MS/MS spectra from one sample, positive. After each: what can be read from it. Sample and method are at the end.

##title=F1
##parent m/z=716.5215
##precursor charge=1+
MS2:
57.070;61 C4H9+
71.086;51 C5H11+
81.070;51 C6H9+
83.086;36
85.101;33
95.086;61 C7H11+
109.101;34
282.279;205 C18H36NO+
306.279;1000 C20H36NO+
307.283;125
313.274;427 C19H37O3+
314.277;49
337.274;63 C21H37O3+
575.503;61 C37H67O4+ (C2H8NO4P lost)
Interpretation: [M+H]+ of PE 34:2, C39H74NO8P. Retention time: 8.6 min.

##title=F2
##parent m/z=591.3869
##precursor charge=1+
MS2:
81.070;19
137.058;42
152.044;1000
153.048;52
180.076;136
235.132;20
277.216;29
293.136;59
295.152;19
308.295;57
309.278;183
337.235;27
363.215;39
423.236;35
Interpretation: Unassigned. Retention time: 8.6 min.

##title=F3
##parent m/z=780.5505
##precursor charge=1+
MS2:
57.070;54 C4H9+
67.054;66 C5H7+
71.086;52 C5H11+
81.070;86 C6H9+
86.096;466 C5H12N+
95.086;96 C7H11+
146.982;1000 C2H5NaO4P+
184.073;676
575.504;118 C37H67O4+
597.486;340
598.488;83
721.477;249 C39H71NaO8P+ (C3H9N lost)
722.480;66
780.551;298 C42H80NNaO8P+ (precursor)
Interpretation: Likely formula C42H80NO8P ([M+Na]+, ion C42H80NNaO8P+). Class: Glycerophospholipids. Retention time: 8.6 min.

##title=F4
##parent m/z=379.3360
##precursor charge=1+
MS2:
57.070;222 C4H9+
67.054;85 C5H7+
69.070;1000 C5H9+
81.070;140 C6H9+
83.086;304 C6H11+
95.086;147 C7H11+
109.101;82 C8H13+
125.133;146 C9H17+
145.101;131 C11H13+
147.117;86 C11H15+
159.117;172 C12H15+
161.096;109
253.195;95 C19H25+ (C9H18 lost)
379.337;175 C28H43+ (precursor)
Interpretation: Composition C28H43+; not identified further. Class: Steroids and steroid derivatives. Retention time: 8.6 min.
Structure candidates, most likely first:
Ergosterol, CC(C)C(C)C=CC(C)C1CCC2C3=CC=C4CC(O)CCC4(C)C3CCC21C as [M+H-H2O]+: 26%
CC(C)C(C)C=CC(C)C1CCC2C3C(O)C=C4CC(O)CCC4(C)C3CCC12C as [M+H-2H2O]+: 8%
CC1=C(C=CC2=CCCC3(C)C2CCC3C(C)C=CC(C)C(C)C)CC(O)CC1 as [M+H-H2O]+: 4%
ergosta-7,22-diene-3beta,6beta-diol, CC(C)C(C)C=CC(C)C1CCC2C3=CC(O)C4CC(O)CCC4(C)C3CCC21C as [M+H-2H2O]+: 3%
other: 59%

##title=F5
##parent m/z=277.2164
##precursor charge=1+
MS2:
67.054;117 C5H7+
81.070;163 C6H9+ (C12H20O2 lost)
93.070;200 C7H9+ (C11H20O2 lost)
95.086;113 C7H11+ (C11H18O2 lost)
107.086;127 C8H11+ (C10H18O2 lost)
121.101;156 C9H13+ (C9H16O2 lost)
123.117;97 C9H15+ (C9H14O2 lost)
133.101;132 C10H13+ (C8H16O2 lost)
147.117;135 C11H15+ (C7H14O2 lost)
207.138;129 C13H19O2+ (C5H10 lost)
217.195;205 C16H25+ (C2H4O2 lost)
241.195;97 C18H25+ (2 H2O lost)
259.206;126 C18H27O+ (H2O lost)
277.216;1000 C18H29O2+ (precursor)
Interpretation: Composition C18H29O2+; not identified further. Class: Fatty Acyls. Retention time: 8.6 min.

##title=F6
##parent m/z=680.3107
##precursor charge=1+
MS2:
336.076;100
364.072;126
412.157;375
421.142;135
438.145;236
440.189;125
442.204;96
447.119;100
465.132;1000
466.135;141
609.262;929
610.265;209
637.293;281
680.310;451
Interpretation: No confident match or formula. Retention time: 8.6 min.

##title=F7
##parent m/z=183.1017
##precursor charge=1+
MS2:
59.049;95 C3H7O+ (C7H8O2 lost)
81.034;61 C5H5O+ (C5H10O2 lost)
93.070;20
95.049;19
95.086;40 C7H11+ (C3H4O3 lost)
99.044;160 C5H7O2+ (C5H8O lost)
118.967;47
123.080;1000 C8H11O+ (C2H4O2 lost)
124.084;60
125.060;24
139.075;35
141.983;56
167.070;19
183.102;203 C10H15O3+ (precursor)
Interpretation: Composition C10H15O3+; not identified further. Retention time: 8.6 min.

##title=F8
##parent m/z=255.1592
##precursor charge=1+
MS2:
59.049;19
95.086;17
97.065;1000 C6H9O+ (C8H14O3 lost)
98.068;32
99.044;38
111.081;23
115.075;21
123.080;312 C8H11O+ (C6H12O3 lost)
135.117;18
139.075;28
183.102;571 C10H15O3+ (C4H8O lost)
184.105;34
195.138;21
255.156;15
Interpretation: Ion formula probably C14H23O4+. Retention time: 8.5 min.

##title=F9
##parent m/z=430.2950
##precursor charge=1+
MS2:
161.133;106 C12H17+
163.148;61 C12H19+
170.118;295 C9H16NO2+
182.118;267 C10H16NO2+
196.097;83 C10H14NO3+
214.107;1000 C10H16NO4+
316.227;73 C20H30NO2+ (C6H10O2 lost)
340.227;103 C22H30NO2+ (C4H10O2 lost)
358.238;127 C22H32NO3+ (C4H8O lost)
388.285;65 C24H38NO3+ (C2H2O lost)
394.274;188 C26H36NO2+ (2 H2O lost)
412.284;869 C26H38NO3+ (H2O lost)
413.288;166
430.295;143 C26H40NO4+ (precursor)
Interpretation: Level 2: C26H39NO4 | [M+H]+ | CCC(C)c1c(O)c(C(=O)C2C3C(C)CC(C)CC3C=CC2C2(C)OC2C)c(O)n1C. Retention time: 8.5 min.

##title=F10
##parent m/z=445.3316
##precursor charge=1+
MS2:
57.070;205 C4H9+
69.070;1000 C5H9+
81.070;92 C6H9+
83.086;318 C6H11+
95.086;133 C7H11+
109.101;97 C8H13+
125.133;203 C9H17+
143.070;106 C7H11O3+
161.133;93 C12H17+
285.185;138 C19H25O2+ (C9H20O2 lost)
303.195;112 C19H27O3+ (C9H18O lost)
405.279;101
427.322;152 C28H43O3+ (H2O lost)
445.333;105 C28H45O4+ (precursor)
Interpretation: Composition C28H45O4+; not identified further. Retention time: 8.6 min.

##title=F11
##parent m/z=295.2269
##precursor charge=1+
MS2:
67.054;527 C5H7+
69.070;310 C5H9+
81.070;662 C6H9+
93.070;562 C7H9+
95.086;447 C7H11+
107.086;369 C8H11+ (C10H20O3 lost)
109.101;315 C8H13+ (C10H18O3 lost)
119.086;249 C9H11+ (C9H20O3 lost)
121.101;356 C9H13+ (C9H18O3 lost)
123.117;246 C9H15+ (C9H16O3 lost)
133.101;279 C10H13+ (C8H18O3 lost)
147.117;311 C11H15+ (C7H16O3 lost)
149.133;242 C11H17+ (C7H14O3 lost)
277.216;1000 C18H29O2+ (H2O lost)
Interpretation: Composition C18H31O3+; not identified further. Retention time: 8.5 min.

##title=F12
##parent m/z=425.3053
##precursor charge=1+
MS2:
57.070;166 C4H9+
69.070;1000 C5H9+
83.086;273 C6H11+
95.086;80 C7H11+
107.086;76 C8H11+
125.133;108 C9H17+
147.117;75 C11H15+
161.096;81 C11H13O+
255.174;137 C18H23O+ (C10H18O2 lost)
283.169;99 C19H23O2+ (C9H18O lost)
379.300;76 C27H39O+ (CH2O2 lost)
397.310;96 C27H41O2+ (CO lost)
407.294;130 C28H39O2+ (H2O lost)
425.305;303 C28H41O3+ (precursor)
Interpretation: Composition C28H41O3+; not identified further. Retention time: 8.6 min.

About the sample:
Species: Alternaria
Acquired on: Q Exactive
Preparation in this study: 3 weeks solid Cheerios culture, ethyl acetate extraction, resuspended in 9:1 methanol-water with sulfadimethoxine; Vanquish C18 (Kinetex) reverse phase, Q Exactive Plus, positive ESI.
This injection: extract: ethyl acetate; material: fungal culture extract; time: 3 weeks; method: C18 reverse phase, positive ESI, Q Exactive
Project: Chemical and Genetic Fungal Diversity
